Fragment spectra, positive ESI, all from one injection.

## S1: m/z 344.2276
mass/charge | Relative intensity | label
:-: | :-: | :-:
45.0340 | 49 | C2H5O+
79.0538 | 5 | C6H7+
87.0457 | 5 | 
89.0600 | 100 | C4H9O2+
92.9339 | 4 | 
100.1135 | 7 | 
133.0855 | 65 | C6H13O3+
139.0754 | 4 | 
177.1060 | 3 | 
229.1557 | 7 | 
264.0590 | 2 | 
287.8927 | 13 | 
296.0713 | 4 | 
327.1938 | 4 | 
Best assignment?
heptaethylene glycol, OCCOCCOCCOCCOCCOCCOCCO; C14H30O8, [M+NH4]+. No standard was run. Class: Organooxygen compounds. It comes off at 7995 s.
Chance of each structure for C14H30O8 [M+NH4]+: heptaethylene glycol, OCCOCCOCCOCCOCCOCCOCCO (0.93); none of these (0.07)

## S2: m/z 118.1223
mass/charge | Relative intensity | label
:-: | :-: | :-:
44.0500 | 73 | C2H6N+ (loss of C4H10O)
45.0341 | 100 | C2H5O+ (loss of C4H11N)
46.0655 | 6 | C2H8N+ (loss of C4H8O)
56.0488 | 4 | C3H6N+ (loss of C3H10O)
58.0648 | 70 | C3H8N+ (loss of C3H8O)
59.0727 | 55 | 
70.0646 | 8 | C4H8N+ (loss of C2H8O)
72.0807 | 55 | C4H10N+ (loss of C2H6O)
74.0958 | 32 | C4H12N+ (loss of C2H4O)
88.0752 | 6 | 
90.0460 | 4 | 
92.0613 | 6 | 
100.1117 | 69 | C6H14N+ (loss of H2O)
118.1217 | 16 | C6H16NO+ precursor
What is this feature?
Level 2: N,N-Diethylethanolamine | C6H15NO | [M+H]+ | CCN(CC)CCO. Compound class: Organonitrogen compounds. It comes off at 7967 s.

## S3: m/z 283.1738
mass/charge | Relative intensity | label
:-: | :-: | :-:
45.0340 | 100 | C2H5O+
57.0324 | 4 | 
69.0697 | 6 | C5H9+
73.0646 | 4 | 
89.0603 | 47 | C4H9O2+
98.0222 | 4 | 
111.0822 | 1 | 
133.0846 | 6 | 
169.0846 | 2 | 
177.0861 | 14 | 
237.1091 | 5 | 
238.1323 | 3 | 
253.1359 | 3 | 
265.1730 | 3 | 
Identity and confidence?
Hexaethylene glycol, OCCOCCOCCOCCOCCOCCO; C12H26O7, [M+H]+. No standard was run. Class: Organooxygen compounds. It comes off at 7990 s.
Chance of each structure for C12H26O7 [M+H]+: Hexaethylene glycol, OCCOCCOCCOCCOCCOCCO (0.94); none of these (0.06)

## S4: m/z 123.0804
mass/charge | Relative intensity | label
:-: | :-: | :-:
41.0381 | 11 | C3H5+ (loss of C5H6O)
43.0181 | 37 | C2H3O+ (loss of C6H8)
52.0188 | 9 | 
57.0321 | 5 | 
67.0542 | 35 | C5H7+ (loss of C3H4O)
77.0385 | 11 | C6H5+ (loss of C2H6O)
79.0538 | 22 | C6H7+ (loss of C2H4O)
80.0573 | 15 | 
83.0571 | 6 | 
91.0541 | 6 | C7H7+ (loss of CH4O)
96.0475 | 11 | 
106.0634 | 7 | 
108.0554 | 16 | 
123.0799 | 100 | C8H11O+ precursor
What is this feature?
Composition C8H11O+; not identified further. It comes off at 7960 s.

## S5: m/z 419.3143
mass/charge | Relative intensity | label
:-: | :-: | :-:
43.0193 | 5 | 
43.0541 | 13 | C3H7+
57.0699 | 49 | C4H9+
71.0855 | 95 | C5H11+
81.0693 | 3 | 
85.0642 | 3 | 
85.1007 | 63 | C6H13+
98.0376 | 8 | 
100.1118 | 11 | 
121.0260 | 4 | 
139.1131 | 6 | 
149.0224 | 100 | C8H5O3+
167.0292 | 4 | 
183.1355 | 5 | 
Annotation?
Bis(3,5,5-trimethylhexyl) phthalate, C26H42O4, [M+H]+, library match (level 2). SMILES CC(CCOC(=O)c1ccccc1C(=O)OCCC(C)CC(C)(C)C)CC(C)(C)C Stereochemistry is not determined. It comes off at 7972 s.

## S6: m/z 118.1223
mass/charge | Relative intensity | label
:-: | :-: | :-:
44.0502 | 100 | C2H6N+ (loss of C4H10O)
45.0343 | 46 | C2H5O+ (loss of C4H11N)
46.0658 | 9 | C2H8N+ (loss of C4H8O)
58.0655 | 65 | C3H8N+ (loss of C3H8O)
59.0733 | 51 | 
72.0807 | 96 | C4H10N+ (loss of C2H6O)
74.0973 | 16 | 
90.0914 | 8 | 
100.1116 | 73 | C6H14N+ (loss of H2O)
118.1219 | 48 | C6H16NO+ precursor
What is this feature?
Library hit: N,N-Diethylethanolamine; C6H15NO; [M+H]+; CCN(CC)CCO. No standard was run, so an isomer is possible. Class: Organic nitrogen compounds / Organonitrogen compounds. It comes off at 7969 s.

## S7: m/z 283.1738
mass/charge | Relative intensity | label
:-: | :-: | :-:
45.0341 | 100 | C2H5O+
87.0427 | 4 | 
89.0605 | 89 | C4H9O2+
93.0691 | 8 | C7H9+
109.1002 | 3 | 
115.0769 | 3 | 
119.0851 | 6 | C9H11+
121.1023 | 6 | 
133.0848 | 19 | C6H13O3+
149.0924 | 5 | 
151.1111 | 3 | 
153.0853 | 4 | 
177.1139 | 3 | 
191.1389 | 4 | 
What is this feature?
Hexaethylene glycol, OCCOCCOCCOCCOCCOCCO; C12H26O7, [M+H]+. No standard was run. Class: Organooxygen compounds. It comes off at 7956 s.
Chance of each structure for C12H26O7 [M+H]+: Hexaethylene glycol, OCCOCCOCCOCCOCCOCCO (0.93); none of these (0.07)

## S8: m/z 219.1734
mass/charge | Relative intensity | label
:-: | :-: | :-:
41.0381 | 11 | C3H5+
55.0543 | 7 | C4H7+
57.0703 | 100 | C4H9+
67.0547 | 4 | C5H7+
83.0851 | 5 | C6H11+
87.0450 | 3 | 
96.0801 | 6 | 
121.0994 | 8 | 
123.0800 | 14 | C8H11O+ (loss of C7H12)
135.1142 | 22 | 
163.1134 | 10 | 
189.1282 | 6 | C13H17O+ (loss of C2H6)
203.1362 | 6 | 
219.1729 | 32 | C15H23O+ precursor
Identity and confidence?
Composition C15H23O+; not identified further. It comes off at 7977 s.
Chance of each structure for C15H22O [M+H]+: C=C1C=C(C(C)(C)C)C(=O)C(C(C)(C)C)=C1 (0.08); 3,5-Di-tert-butylbenzaldehyde, CC(C)(C)c1cc(C=O)cc(C(C)(C)C)c1 (0.05); none of these (0.87)

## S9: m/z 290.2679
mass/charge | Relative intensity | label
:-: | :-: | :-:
43.0542 | 18 | C3H7+
56.0497 | 14 | C3H6N+
57.0705 | 11 | C4H9+
58.0654 | 12 | C3H8N+
74.0604 | 14 | C3H8NO+
81.0705 | 18 | C6H9+
88.0755 | 19 | C4H10NO+
100.1130 | 13 | 
122.0802 | 15 | C4H12NO3+
163.1093 | 6 | 
232.1678 | 7 | 
242.2461 | 97 | C15H32NO+ (loss of CH4O2)
272.2575 | 17 | C16H34NO2+ (loss of H2O)
290.2673 | 100 | C16H36NO3+ precursor
What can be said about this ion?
Composition C16H36NO3+; not identified further. It comes off at 7973 s.

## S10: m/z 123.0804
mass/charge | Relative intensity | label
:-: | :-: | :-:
43.0184 | 53 | C2H3O+ (loss of C6H8)
43.0544 | 13 | C3H7+ (loss of C5H4O)
53.0390 | 22 | C4H5+ (loss of C4H6O)
55.0545 | 33 | C4H7+ (loss of C4H4O)
65.0394 | 13 | C5H5+ (loss of C3H6O)
67.0544 | 44 | C5H7+ (loss of C3H4O)
69.0721 | 13 | 
81.0703 | 42 | C6H9+ (loss of C2H2O)
93.0690 | 17 | C7H9+ (loss of CH2O)
95.0581 | 12 | 
96.0685 | 12 | 
106.0624 | 13 | 
108.0555 | 32 | 
123.0812 | 100 | C8H11O+ precursor
Annotation?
Ion C8H11O+, likely [M+H]+ of C8H10O; structure open. It comes off at 7968 s.

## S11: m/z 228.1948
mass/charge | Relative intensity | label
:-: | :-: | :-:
43.0545 | 15 | C3H7+
55.0553 | 23 | 
57.0337 | 19 | C3H5O+
57.0700 | 31 | C4H9+
61.0391 | 15 | 
67.0547 | 22 | C5H7+
69.0690 | 15 | C5H9+
81.0689 | 42 | C6H9+
83.0859 | 96 | C6H11+
95.0849 | 100 | C7H11+
109.1007 | 57 | C8H13+
112.0852 | 17 | 
135.1174 | 25 | C10H15+ (loss of C3H11NO2)
175.1478 | 34 | C13H19+ (loss of 2 H2O + NH3)
Annotation?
Composition C13H26NO2+; not identified further. It comes off at 7970 s.

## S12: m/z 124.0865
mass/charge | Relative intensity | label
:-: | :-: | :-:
42.0343 | 68 | C2H4N+ (loss of C4H6N2)
55.0539 | 9 | C4H7+ (loss of C2H3N3)
56.0576 | 2 | 
66.0345 | 6 | C4H4N+ (loss of C2H6N2)
77.0385 | 5 | 
79.0553 | 1 | 
83.0603 | 81 | C4H7N2+ (loss of C2H3N)
83.1008 | 1 | 
106.0636 | 2 | 
107.0598 | 15 | C6H7N2+ (loss of NH3)
109.0607 | 3 | 
124.0860 | 100 | C6H10N3+ precursor
Best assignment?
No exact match. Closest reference: 2,3,5-Trimethylpyrazine, Cc1cnc(C)c(C)n1 ([M+H]+ 123.0917), shifted by +0.9952 (+N -CH). Formula C6H9N3, [M+H]+. Treat the relationship as a lead only. It comes off at 7996 s.

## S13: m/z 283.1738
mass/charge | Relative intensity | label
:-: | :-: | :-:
43.0175 | 3 | 
45.0339 | 100 | C2H5O+
61.0396 | 2 | 
73.0391 | 5 | 
85.0999 | 3 | 
89.0592 | 63 | C4H9O2+
95.0854 | 3 | 
107.0827 | 2 | 
133.0848 | 11 | C6H13O3+
135.1154 | 4 | 
152.1433 | 3 | 
177.0849 | 11 | 
209.0854 | 2 | 
239.2022 | 2 | 
What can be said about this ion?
Hexaethylene glycol, OCCOCCOCCOCCOCCOCCO; C12H26O7, [M+H]+. No standard was run. Class: Organooxygen compounds. It comes off at 7989 s.
Chance of each structure for C12H26O7 [M+H]+: Hexaethylene glycol, OCCOCCOCCOCCOCCOCCO (0.95); none of these (0.05)

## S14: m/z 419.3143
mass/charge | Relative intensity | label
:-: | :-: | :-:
43.0178 | 9 | 
43.0546 | 6 | C3H7+
45.0446 | 7 | 
57.0706 | 44 | C4H9+
71.0863 | 100 | C5H11+
85.1011 | 40 | C6H13+
97.0657 | 8 | 
127.1461 | 7 | 
149.0227 | 94 | C8H5O3+
150.0245 | 7 | 
179.1364 | 5 | 
253.1971 | 5 | 
271.0928 | 6 | 
313.1606 | 6 | 
Annotation?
[M+H]+ of Bis(3,5,5-trimethylhexyl) phthalate (C26H42O4); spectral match. CC(CCOC(=O)c1ccccc1C(=O)OCCC(C)CC(C)(C)C)CC(C)(C)C Stereochemistry is not determined. It comes off at 7973 s.

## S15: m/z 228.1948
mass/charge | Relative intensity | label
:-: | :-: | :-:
55.0551 | 64 | C4H7+
67.0551 | 40 | C5H7+
69.0690 | 52 | C5H9+
79.0537 | 26 | C6H7+
81.0693 | 70 | C6H9+
95.0855 | 100 | C7H11+
97.1007 | 36 | C7H13+
109.1017 | 65 | C8H13+
123.1166 | 17 | C9H15+
133.0999 | 27 | 
137.1280 | 27 | 
149.1308 | 22 | 
151.1087 | 23 | 
163.1461 | 19 | 
What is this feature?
Composition C13H26NO2+; not identified further. It comes off at 7971 s.
Chance of each structure for C13H25NO2 [M+H]+: 13-aminotridec-8-enoic acid, NCCCCC=CCCCCCCC(=O)O (0.18); none of these (0.82)

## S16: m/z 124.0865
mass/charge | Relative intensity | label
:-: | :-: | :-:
42.0342 | 80 | C2H4N+ (loss of C4H6N2)
42.0579 | 2 | 
43.0170 | 7 | 
66.0337 | 5 | C4H4N+ (loss of C2H6N2)
67.0515 | 5 | 
79.0562 | 7 | 
82.0730 | 3 | 
83.0601 | 82 | C4H7N2+ (loss of C2H3N)
84.0421 | 3 | 
96.0438 | 2 | 
106.0646 | 6 | 
107.0594 | 8 | C6H7N2+ (loss of NH3)
108.0525 | 1 | 
124.0864 | 100 | C6H10N3+ precursor
Best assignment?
Composition C6H10N3+; not identified further. It comes off at 7963 s.

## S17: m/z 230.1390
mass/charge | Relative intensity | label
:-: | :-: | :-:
42.0341 | 19 | C2H4N+
57.0721 | 2 | 
59.0590 | 3 | 
66.0345 | 5 | C4H4N+
82.0640 | 11 | C5H8N+
97.0758 | 3 | C5H9N2+
107.0591 | 5 | 
124.0871 | 25 | C6H10N3+
148.0854 | 8 | 
149.0809 | 12 | C7H9N4+ (loss of C5H7N)
170.1054 | 2 | 
172.0890 | 3 | 
189.1108 | 6 | 
230.1388 | 100 | C12H16N5+ precursor
Best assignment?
Composition C12H16N5+; not identified further. Class: Diazines. It comes off at 7981 s.

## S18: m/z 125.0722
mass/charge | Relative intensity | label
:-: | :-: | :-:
41.0393 | 7 | C3H5+ (loss of C3H4N2O)
42.0346 | 86 | C2H4N+ (loss of C4H5NO)
42.0631 | 1 | 
43.0195 | 43 | 
53.0365 | 2 | 
55.0180 | 5 | C3H3O+ (loss of C3H6N2)
66.0352 | 13 | 
82.0288 | 14 | C4H4NO+ (loss of C2H5N)
83.0590 | 14 | 
84.0441 | 100 | C4H6NO+ (loss of C2H3N)
84.0821 | 2 | 
93.0557 | 6 | 
107.0559 | 16 | 
125.0709 | 75 | C6H9N2O+ precursor
What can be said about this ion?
Composition C6H9N2O+; not identified further. It comes off at 7978 s.

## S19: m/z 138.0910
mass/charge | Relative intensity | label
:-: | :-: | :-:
41.0397 | 2 | 
43.0183 | 11 | C2H3O+ (loss of C6H9N)
67.0546 | 7 | C5H7+ (loss of C3H5NO)
80.0512 | 1 | 
93.0700 | 4 | C7H9+ (loss of CH3NO)
95.0735 | 6 | 
106.0647 | 5 | C7H8N+ (loss of CH4O)
108.0780 | 1 | 
110.0953 | 2 | C7H12N+ (loss of CO)
120.0512 | 4 | 
120.0806 | 7 | C8H10N+ (loss of H2O)
121.0889 | 49 | C8H11N+•
122.0574 | 2 | 
138.0905 | 100 | C8H12NO+ precursor
Best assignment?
Composition C8H12NO+; not identified further. It comes off at 7964 s.
Chance of each structure: 2,4,6-Trimethylpyridine 1-oxide, Cc1cc(C)[n+]([O-])c(C)c1 as [M+H]+ (0.17); 1-hydroxy-3,4,5-trimethylpyridin-1-ium, Cc1c[n+](O)cc(C)c1C as [M]+ (0.09); 1-hydroxy-2,3,4-trimethylpyridin-1-ium, Cc1cc[n+](O)c(C)c1C as [M]+ (0.09); 1-hydroxy-2,3,6-trimethylpyridin-1-ium, Cc1ccc(C)[n+](O)c1C as [M]+ (0.08); 2,4,5-trimethyl-1-oxidopyridin-1-ium, Cc1cc(C)[n+]([O-])cc1C as [M+H]+ (0.04); none of these (0.53)

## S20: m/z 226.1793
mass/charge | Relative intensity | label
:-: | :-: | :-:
41.0378 | 34 | C3H5+
43.0544 | 91 | C3H7+
55.0551 | 55 | C4H7+
67.0549 | 70 | C5H7+
69.0713 | 23 | 
71.0851 | 100 | C5H11+
97.0627 | 61 | 
97.1017 | 75 | C7H13+
100.0744 | 26 | 
107.0831 | 29 | 
121.1004 | 90 | C9H13+
131.0859 | 48 | C10H11+ (loss of C3H13NO2)
135.1152 | 24 | 
180.1718 | 28 | 
What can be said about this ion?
Composition C13H24NO2+; not identified further. It comes off at 7964 s.

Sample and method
Organism: Homo sapiens
Instrument: 6545 Q-TOF LC/MS
Study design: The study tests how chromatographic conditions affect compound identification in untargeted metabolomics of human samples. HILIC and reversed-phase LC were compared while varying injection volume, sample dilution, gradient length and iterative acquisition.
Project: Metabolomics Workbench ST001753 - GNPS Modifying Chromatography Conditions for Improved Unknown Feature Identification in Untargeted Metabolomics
